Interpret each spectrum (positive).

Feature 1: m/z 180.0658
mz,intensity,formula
56.965,21,
67.054,7,C5H7+
79.054,7,C6H7+
80.050,8,C5H6N+
91.054,8,C7H7+ (C2H3NO3 lost)
106.065,30,C7H8N+ (C2H2O3 lost)
108.045,83,C6H6NO+ (C3H4O2 lost)
109.029,18,C6H5O2+ (C3H5NO lost)
110.060,40,C6H8NO+ (C3H2O2 lost)
120.081,26,
121.065,28,C8H9O+ (CHNO2 lost)
124.040,8,C6H6NO2+ (C3H4O lost)
134.060,67,C8H8NO+ (CH2O2 lost)
134.097,26,
138.055,8,C7H8NO2+ (C2H2O lost)
152.017,62,
152.071,100,C8H10NO2+ (CO lost)
152.107,41,
162.055,19,C9H8NO2+ (H2O lost)
162.091,24,
174.985,27,
180.065,66,C9H10NO3+ (precursor)
Annotation: The ion is C9H10NO3+. tR 1.6 min.
Structure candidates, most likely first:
4% alapyridaine, CC(C(=O)[O-])[n+]1cc(O)ccc1CO as [M+H-H2O]+
4% 2-[2-formyl-5-(hydroxymethyl)pyrrol-1-yl]propanoic acid, CC(C(=O)O)n1c(C=O)ccc1CO as [M+H-H2O]+ (in silico)
3% CC1C(=O)OCc2ccc(C=O)n21 as [M+H]+
89% something else

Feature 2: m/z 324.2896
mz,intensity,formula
55.055,9,C4H7+
57.070,9,C4H9+
62.060,100,C2H8NO+
67.054,27,C5H7+
69.070,18,C5H9+
81.070,30,C6H9+
86.097,4,
88.039,4,C3H6NO2+
93.071,8,C7H9+
95.086,27,C7H11+
97.065,5,C6H9O+
109.101,5,C8H13+
121.102,5,C9H13+
128.083,6,
135.117,5,C10H15+
137.853,5,
172.819,5,
307.263,18,C20H35O2+ (NH3 lost)
324.290,28,C20H38NO2+ (precursor)
Annotation: N-acylethanolamine; NAE 18:2; C20H37NO2; [M+H]+. tR 3.1 min.

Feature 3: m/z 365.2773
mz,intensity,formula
50.013,2,
57.070,3,C4H9+
71.011,2,CH4NaO2+
75.881,2,
95.085,2,C7H11+
109.101,2,C8H13+
126.053,23,C4H9NNaO2+
240.232,17,C15H30NO+
262.191,2,
262.214,16,C15H29NNaO+
307.272,20,C17H36N2NaO+ (C2H2O2 lost)
358.143,3,
365.277,100,C19H38N2NaO3+ (precursor)
Annotation: Lauramidopropyl betaine, CCCCCCCCCCCC(=O)NCCC[N+](C)(C)CC(=O)[O-] or a close isomer (C19H38N2O3, [M+Na]+). tR 2.8 min.
Structure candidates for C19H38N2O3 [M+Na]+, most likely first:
92% Lauramidopropyl betaine, CCCCCCCCCCCC(=O)NCCC[N+](C)(C)CC(=O)[O-]
8% something else

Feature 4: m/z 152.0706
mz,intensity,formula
56.965,8,
79.054,17,C6H7+ (C2H3NO2 lost)
81.033,9,C5H5O+ (C3H5NO lost)
81.070,8,C6H9+ (C2HNO2 lost)
82.065,15,C5H8N+ (C3H2O2 lost)
92.900,43,
92.950,9,
95.060,47,
96.044,10,C5H6NO+ (C3H4O lost)
96.081,24,C6H10N+ (C2O2 lost)
106.065,27,C7H8N+ (CH2O2 lost)
107.049,29,C7H7O+ (CH3NO lost)
108.045,9,C6H6NO+ (C2H4O lost)
110.060,58,C6H8NO+ (C2H2O lost)
124.039,13,C6H6NO2+ (C2H4 lost)
124.076,28,C7H10NO+ (CO lost)
124.085,22,
128.987,47,
133.927,23,
133.950,8,
134.060,36,C8H8NO+ (H2O lost)
152.070,100,C8H10NO2+ (precursor)
Annotation: The ion is C8H10NO2+. tR 2.1 min.

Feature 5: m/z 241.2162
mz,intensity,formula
55.055,52,C4H7+
57.034,19,C3H5O+
57.070,81,C4H9+
67.054,64,C5H7+
69.070,61,C5H9+
71.085,21,C5H11+
79.054,23,C6H7+
81.070,100,C6H9+
83.085,69,C6H11+
84.044,66,
85.065,18,C5H9O+
93.070,52,C7H9+
95.086,98,C7H11+
97.065,18,C6H9O+
107.086,24,C8H11+
109.101,24,C8H13+
121.101,44,C9H13+
184.970,50,
194.944,26,
205.195,27,C15H25+ (2 H2O lost)
223.132,21,
241.217,67,C15H29O2+ (precursor)
Annotation: The ion is C15H29O2+. tR 1.0 min.

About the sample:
Acquired on: Q Exactive
Study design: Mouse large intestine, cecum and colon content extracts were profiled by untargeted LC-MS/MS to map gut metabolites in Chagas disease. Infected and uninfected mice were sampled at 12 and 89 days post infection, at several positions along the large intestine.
Run type: blank
Method: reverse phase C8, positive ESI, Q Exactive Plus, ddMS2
Data set: Mice GIMap Large-Intestine Positive
